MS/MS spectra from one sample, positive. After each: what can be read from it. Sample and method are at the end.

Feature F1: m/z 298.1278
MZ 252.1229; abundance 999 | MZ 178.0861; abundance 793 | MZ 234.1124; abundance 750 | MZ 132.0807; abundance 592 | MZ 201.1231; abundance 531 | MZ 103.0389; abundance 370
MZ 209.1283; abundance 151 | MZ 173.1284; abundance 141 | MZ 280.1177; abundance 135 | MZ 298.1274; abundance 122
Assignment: C14H20NO6+; most likely C14H19NO6 as [M+H]+. No structure assigned. Class: Carboxylic acids and derivatives. Retention 38 s.
Peak formulas, by exact mass: 103.0389 C4H7O3+ | 132.0807 C9H10N+ | 178.0861 C10H12NO2+ | 234.1124 C13H16NO3+ (CH2O2 + H2O lost) | 252.1229 C13H18NO4+ (CH2O2 lost) | 280.1177 C14H18NO5+ (H2O lost) | 298.1274 C14H20NO6+ precursor

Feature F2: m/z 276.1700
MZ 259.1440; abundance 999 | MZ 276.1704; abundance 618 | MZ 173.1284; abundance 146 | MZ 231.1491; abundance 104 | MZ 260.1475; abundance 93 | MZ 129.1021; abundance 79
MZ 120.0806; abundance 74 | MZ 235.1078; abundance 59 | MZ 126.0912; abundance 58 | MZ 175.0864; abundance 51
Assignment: Ion formula C15H22N3O2+; adduct and structure open. Class: Carboxylic acids and derivatives. Retention 38 s.
Peak formulas, by exact mass: 120.0806 C8H10N+ | 126.0912 C7H12NO+ | 129.1021 C6H13N2O+ | 173.1284 C8H17N2O2+ | 175.0864 C10H11N2O+ | 231.1491 C14H19N2O+ (CH3NO lost) | 259.1440 C15H19N2O2+ (NH3 lost) | 276.1704 C15H22N3O2+ precursor
Ranked candidates for C15H21N3O2 [M+H]+: 3-(4-aminobutyl)-6-benzylpiperazine-2,5-dione, NCCCCC1NC(=O)C(Cc2ccccc2)NC1=O, p=0.39 | other, p=0.61

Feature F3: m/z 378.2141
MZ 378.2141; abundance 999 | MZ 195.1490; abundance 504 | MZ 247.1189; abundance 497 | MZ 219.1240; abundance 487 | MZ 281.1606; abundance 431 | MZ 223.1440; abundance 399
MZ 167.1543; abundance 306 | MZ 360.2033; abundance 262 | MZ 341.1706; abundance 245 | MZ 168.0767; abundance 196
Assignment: Tentative composition C18H28N5O4+. Retention 39 s.
Peak formulas, by exact mass: 167.1543 C10H19N2+ | 168.0767 C7H10N3O2+ | 195.1490 C11H19N2O+ | 219.1240 C11H15N4O+ | 223.1440 C12H19N2O2+ | 247.1189 C12H15N4O2+ | 281.1606 C13H21N4O3+ (C5H7NO lost) | 360.2033 C18H26N5O3+ (H2O lost) | 378.2141 C18H28N5O4+ precursor

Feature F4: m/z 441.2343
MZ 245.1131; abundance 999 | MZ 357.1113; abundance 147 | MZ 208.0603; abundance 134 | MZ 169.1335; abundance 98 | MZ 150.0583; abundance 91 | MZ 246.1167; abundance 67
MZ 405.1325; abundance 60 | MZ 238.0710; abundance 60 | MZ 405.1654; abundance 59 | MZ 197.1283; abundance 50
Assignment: C20H33N4O7+; most likely C20H32N4O7 as [M+H]+. No structure assigned. Class: Polypeptides. Retention 40 s.
Peak formulas, by exact mass: 169.1335 C9H17N2O+ | 197.1283 C10H17N2O2+ | 208.0603 C10H10NO4+ | 238.0710 C11H12NO5+ | 245.1131 C10H17N2O5+

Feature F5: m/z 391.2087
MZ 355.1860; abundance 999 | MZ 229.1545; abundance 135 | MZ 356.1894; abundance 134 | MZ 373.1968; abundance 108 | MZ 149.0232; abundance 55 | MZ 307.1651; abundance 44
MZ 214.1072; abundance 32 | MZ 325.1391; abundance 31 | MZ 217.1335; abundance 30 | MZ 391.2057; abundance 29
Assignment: C17H31N2O8+; most likely C17H30N2O8 as [M+H]+. No structure assigned. Class: Carboxylic acids and derivatives. Retention 41 s.
Peak formulas, by exact mass: 149.0232 C8H5O3+ | 229.1545 C11H21N2O3+ | 307.1651 C16H23N2O4+ (CH8O4 lost) | 355.1860 C17H27N2O6+ (2 H2O lost) | 373.1968 C17H29N2O7+ (H2O lost) | 391.2057 C17H31N2O8+ precursor
Ranked candidates for C17H30N2O8 [M+H]+: CC(C)CC(NC(=O)C1CCCN1CC(=O)C(O)C(O)C(O)CO)C(=O)O (in silico), p=0.11 | CCC(C)C(NC(=O)C1CCCN1CC(=O)C(O)C(O)C(O)CO)C(=O)O (in silico), p=0.03 | other, p=0.86

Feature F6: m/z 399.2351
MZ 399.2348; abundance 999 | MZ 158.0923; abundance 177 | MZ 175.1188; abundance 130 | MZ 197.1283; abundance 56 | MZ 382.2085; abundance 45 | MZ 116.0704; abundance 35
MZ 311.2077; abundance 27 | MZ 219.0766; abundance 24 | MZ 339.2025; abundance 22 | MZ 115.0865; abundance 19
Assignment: C17H31N6O5+; most likely C17H30N6O5 as [M+H]+. No structure assigned. Retention 45 s.
Peak formulas, by exact mass: 115.0865 C5H11N2O+ | 116.0704 C5H10NO2+ | 158.0923 C6H12N3O2+ | 175.1188 C6H15N4O2+ | 197.1283 C10H17N2O2+ | 219.0766 C11H11N2O3+ | 311.2077 C15H27N4O3+ (C2H4N2O2 lost) | 339.2025 C16H27N4O4+ (CH4N2O lost) | 382.2085 C17H28N5O5+ (NH3 lost) | 399.2348 C17H31N6O5+ precursor

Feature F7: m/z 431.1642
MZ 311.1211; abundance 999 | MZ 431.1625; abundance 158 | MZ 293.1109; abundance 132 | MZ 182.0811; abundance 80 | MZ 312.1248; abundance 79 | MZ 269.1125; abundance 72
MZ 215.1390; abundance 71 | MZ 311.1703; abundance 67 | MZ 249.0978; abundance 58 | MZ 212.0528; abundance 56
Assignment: Unassigned. Retention 45 s.

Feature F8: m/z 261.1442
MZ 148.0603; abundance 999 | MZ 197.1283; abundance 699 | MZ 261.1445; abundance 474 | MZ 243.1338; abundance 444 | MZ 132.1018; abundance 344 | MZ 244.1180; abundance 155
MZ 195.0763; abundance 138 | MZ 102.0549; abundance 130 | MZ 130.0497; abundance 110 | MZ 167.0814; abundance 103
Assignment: Ion formula C11H21N2O5+; adduct and structure open. Class: Carboxylic acids and derivatives. Retention 50 s.
Peak formulas, by exact mass: 102.0549 C4H8NO2+ | 130.0497 C5H8NO3+ | 132.1018 C6H14NO2+ | 148.0603 C5H10NO4+ | 167.0814 C8H11N2O2+ (C3H10O3 lost) | 195.0763 C9H11N2O3+ (C2H10O2 lost) | 197.1283 C10H17N2O2+ (CH2O2 + H2O lost) | 243.1338 C11H19N2O4+ (H2O lost) | 244.1180 C11H18NO5+ (NH3 lost) | 261.1445 C11H21N2O5+ precursor

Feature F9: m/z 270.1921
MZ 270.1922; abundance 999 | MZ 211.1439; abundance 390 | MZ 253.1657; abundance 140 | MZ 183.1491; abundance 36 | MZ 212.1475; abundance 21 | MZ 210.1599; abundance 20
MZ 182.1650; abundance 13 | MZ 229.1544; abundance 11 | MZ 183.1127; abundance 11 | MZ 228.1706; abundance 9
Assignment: C12H24N5O2+; most likely C12H23N5O2 as [M+H]+. No structure assigned. Class: Carboxylic acids and derivatives. Retention 51 s.
Peak formulas, by exact mass: 183.1491 C10H19N2O+ (C2H5N3O lost) | 210.1599 C11H20N3O+ (CH4N2O lost) | 211.1439 C11H19N2O2+ (CH5N3 lost) | 253.1657 C12H21N4O2+ (NH3 lost) | 270.1922 C12H24N5O2+ precursor
Ranked candidates for C12H23N5O2 [M+H]+: cyclo(L-Leu-Arg), CC(C)CC1NC(=O)C(CCCNC(=N)N)NC1=O, p=0.42 | CCC(C)C1NC(=O)C(CCCNC(=N)N)NC1=O (in silico), p=0.04 | other, p=0.54

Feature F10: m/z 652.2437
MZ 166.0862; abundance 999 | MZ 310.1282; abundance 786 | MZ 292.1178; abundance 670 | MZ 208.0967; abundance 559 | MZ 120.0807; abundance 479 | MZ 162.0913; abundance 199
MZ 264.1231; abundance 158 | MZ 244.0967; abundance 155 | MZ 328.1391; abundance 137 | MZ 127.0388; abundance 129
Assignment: C27H42NO17+; most likely C27H41NO17 as [M+H]+. No structure assigned. Retention 52 s.
Peak formulas, by exact mass: 120.0807 C8H10N+ | 127.0388 C6H7O3+ | 162.0913 C10H12NO+ | 166.0862 C9H12NO2+ | 208.0967 C11H14NO3+ | 244.0967 C14H14NO3+ | 264.1231 C14H18NO4+ | 292.1178 C15H18NO5+ | 310.1282 C15H20NO6+ | 328.1391 C15H22NO7+

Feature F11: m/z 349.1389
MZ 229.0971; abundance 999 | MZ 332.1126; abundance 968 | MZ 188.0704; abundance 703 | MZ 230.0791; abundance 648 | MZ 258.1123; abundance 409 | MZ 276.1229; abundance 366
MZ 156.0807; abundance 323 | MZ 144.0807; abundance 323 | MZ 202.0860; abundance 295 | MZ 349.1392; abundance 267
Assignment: Ion formula C17H21N2O6+; adduct and structure open. Retention 55 s.
Peak formulas, by exact mass: 144.0807 C10H10N+ | 156.0807 C11H10N+ | 188.0704 C11H10NO2+ | 202.0860 C12H12NO2+ | 229.0971 C13H13N2O2+ | 230.0791 C10H14O6+• | 258.1123 C15H16NO3+ (C2H5NO3 lost) | 276.1229 C15H18NO4+ (C2H3NO2 lost) | 332.1126 C17H18NO6+ (NH3 lost) | 349.1392 C17H21N2O6+ precursor

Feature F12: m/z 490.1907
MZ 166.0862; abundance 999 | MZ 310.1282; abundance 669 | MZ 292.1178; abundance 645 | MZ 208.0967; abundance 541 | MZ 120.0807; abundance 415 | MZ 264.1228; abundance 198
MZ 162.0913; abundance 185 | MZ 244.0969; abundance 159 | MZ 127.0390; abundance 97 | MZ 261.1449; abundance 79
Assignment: C21H32NO12+; most likely C21H31NO12 as [M+H]+. No structure assigned. Class: Carboxylic acids and derivatives. Retention 56 s.
Peak formulas, by exact mass: 120.0807 C8H10N+ | 127.0390 C6H7O3+ | 162.0913 C10H12NO+ | 166.0862 C9H12NO2+ | 208.0967 C11H14NO3+ | 244.0969 C14H14NO3+ | 264.1228 C14H18NO4+ | 292.1178 C15H18NO5+ | 310.1282 C15H20NO6+
Ranked candidates for C21H31NO12 [M+H]+: O=C(O)C(Cc1ccccc1)NCC1(O)OCC(O)C(OC2OC(CO)C(O)C(O)C2O)C1O, p=0.09 | O=C(O)C(Cc1ccccc1)NC1OC(CO)C(OC2OC(CO)C(O)C(O)C2O)C(O)C1O, p=0.03 | other, p=0.88

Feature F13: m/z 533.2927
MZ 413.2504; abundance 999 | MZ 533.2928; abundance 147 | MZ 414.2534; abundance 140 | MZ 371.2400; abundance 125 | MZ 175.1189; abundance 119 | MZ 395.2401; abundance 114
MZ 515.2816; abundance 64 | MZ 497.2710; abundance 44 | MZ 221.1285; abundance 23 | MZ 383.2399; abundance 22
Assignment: Unknown. Retention 68 s.

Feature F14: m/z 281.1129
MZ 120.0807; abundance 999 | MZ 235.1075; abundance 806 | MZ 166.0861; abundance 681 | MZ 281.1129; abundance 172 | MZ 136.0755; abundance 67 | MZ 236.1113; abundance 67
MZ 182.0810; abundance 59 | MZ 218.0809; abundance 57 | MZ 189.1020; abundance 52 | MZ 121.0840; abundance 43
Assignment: Formula C13H16N2O5, ion [M+H]+. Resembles Asp-Phe (NC(CC(=O)O)C(O)=NC(Cc1ccccc1)C(=O)O) but not peak for peak; possibly an isomer. (Organic acids and derivatives > Carboxylic acids and derivatives). Retention 69 s.
Peak formulas, by exact mass: 120.0807 C8H10N+ | 166.0861 C9H12NO2+ | 235.1075 C12H15N2O3+ (CH2O2 lost) | 281.1129 C13H17N2O5+ precursor

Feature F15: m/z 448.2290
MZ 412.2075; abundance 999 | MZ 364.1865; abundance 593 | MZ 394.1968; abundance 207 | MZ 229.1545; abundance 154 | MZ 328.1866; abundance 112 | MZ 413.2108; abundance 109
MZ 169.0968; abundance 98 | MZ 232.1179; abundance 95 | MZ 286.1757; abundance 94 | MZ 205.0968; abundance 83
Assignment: C19H34N3O9+; most likely C19H33N3O9 as [M+H]+. No structure assigned. Class: Carboxylic acids and derivatives. Retention 71 s.
Peak formulas, by exact mass: 169.0968 C8H13N2O2+ | 205.0968 C11H13N2O2+ | 229.1545 C11H21N2O3+ | 232.1179 C10H18NO5+ | 286.1757 C13H24N3O4+ | 328.1866 C15H26N3O5+ | 364.1865 C18H26N3O5+ (CH8O4 lost) | 394.1968 C19H28N3O6+ (3 H2O lost) | 412.2075 C19H30N3O7+ (2 H2O lost)

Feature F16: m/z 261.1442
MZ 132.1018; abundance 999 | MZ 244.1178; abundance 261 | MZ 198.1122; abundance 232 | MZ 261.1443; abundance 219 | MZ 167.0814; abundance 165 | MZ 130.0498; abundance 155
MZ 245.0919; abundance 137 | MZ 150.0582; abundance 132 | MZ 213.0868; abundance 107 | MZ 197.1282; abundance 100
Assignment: Ion formula C11H21N2O5+; adduct and structure open. Class: Carboxylic acids and derivatives. Retention 71 s.
Peak formulas, by exact mass: 130.0498 C5H8NO3+ | 132.1018 C6H14NO2+ | 167.0814 C8H11N2O2+ (C3H10O3 lost) | 197.1282 C10H17N2O2+ (CH2O2 + H2O lost) | 198.1122 C10H16NO3+ (CH5NO2 lost) | 213.0868 C9H13N2O4+ (C2H8O lost) | 244.1178 C11H18NO5+ (NH3 lost) | 261.1443 C11H21N2O5+ precursor

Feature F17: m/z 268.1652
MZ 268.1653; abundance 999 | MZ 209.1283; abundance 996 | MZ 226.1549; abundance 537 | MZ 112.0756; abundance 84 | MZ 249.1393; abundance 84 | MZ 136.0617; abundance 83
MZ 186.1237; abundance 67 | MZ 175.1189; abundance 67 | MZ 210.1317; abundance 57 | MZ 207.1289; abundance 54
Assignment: C13H22N3O3+; most likely C13H21N3O3 as [M+H]+. No structure assigned. Class: Carboxylic acids and derivatives. Retention 72 s.
Peak formulas, by exact mass: 112.0756 C6H10NO+ | 186.1237 C8H16N3O2+ (C5H6O lost) | 209.1283 C11H17N2O2+ (C2H5NO lost) | 226.1549 C11H20N3O2+ (C2H2O lost) | 268.1653 C13H22N3O3+ precursor
Ranked candidates for C13H21N3O3 [M+H]+: CC(=O)NCCCCC1NC(=O)C2CCCN2C1=O (in silico), p=0.21 | other, p=0.79

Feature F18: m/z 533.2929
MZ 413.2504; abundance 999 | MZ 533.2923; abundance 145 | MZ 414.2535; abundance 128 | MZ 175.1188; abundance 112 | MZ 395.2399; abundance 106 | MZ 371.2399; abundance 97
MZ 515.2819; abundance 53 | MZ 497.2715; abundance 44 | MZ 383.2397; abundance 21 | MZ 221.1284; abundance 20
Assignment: No annotation. Retention 74 s.

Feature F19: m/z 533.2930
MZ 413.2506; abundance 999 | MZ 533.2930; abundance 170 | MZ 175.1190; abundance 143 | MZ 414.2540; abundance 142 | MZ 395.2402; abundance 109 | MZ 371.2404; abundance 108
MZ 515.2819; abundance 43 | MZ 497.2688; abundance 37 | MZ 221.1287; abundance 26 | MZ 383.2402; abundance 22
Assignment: Not annotated. Retention 79 s.

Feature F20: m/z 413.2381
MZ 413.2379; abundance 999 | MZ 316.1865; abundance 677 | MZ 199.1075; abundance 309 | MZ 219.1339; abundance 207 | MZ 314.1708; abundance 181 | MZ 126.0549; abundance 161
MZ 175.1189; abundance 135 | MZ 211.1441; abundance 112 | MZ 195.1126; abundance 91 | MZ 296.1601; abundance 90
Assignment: C19H33N4O6+; most likely C19H32N4O6 as [M+H]+. No structure assigned. Class: Polypeptides. Retention 81 s.
Peak formulas, by exact mass: 126.0549 C6H8NO2+ | 175.1189 C6H15N4O2+ | 195.1126 C10H15N2O2+ | 199.1075 C9H15N2O3+ | 211.1441 C11H19N2O2+ | 219.1339 C9H19N2O4+ | 296.1601 C14H22N3O4+ | 314.1708 C14H24N3O5+ (C5H9NO lost) | 316.1865 C14H26N3O5+ (C5H7NO lost) | 413.2379 C19H33N4O6+ precursor
Ranked candidates for C19H32N4O6 [M+H]+: CC(C)C(NC(=O)C(NC(=O)C1CCCN1C(=O)C1CCCN1)C(C)O)C(=O)O (in silico), p=0.20 | other, p=0.80

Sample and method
Organism or sample type: Rhodococcus sp. OK302
MS platform: Q Exactive
Study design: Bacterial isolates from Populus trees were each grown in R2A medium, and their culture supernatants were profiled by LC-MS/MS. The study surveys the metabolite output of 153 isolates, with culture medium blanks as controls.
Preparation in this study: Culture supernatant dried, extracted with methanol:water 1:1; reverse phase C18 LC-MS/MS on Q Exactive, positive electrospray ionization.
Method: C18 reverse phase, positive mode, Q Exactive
Medium: R2A
Extract: methanol-water (1:1)
Material: culture supernatant
Strain: Rhodococcus sp. OK302
Dataset: Populus trees 153 microbial isolates
Repository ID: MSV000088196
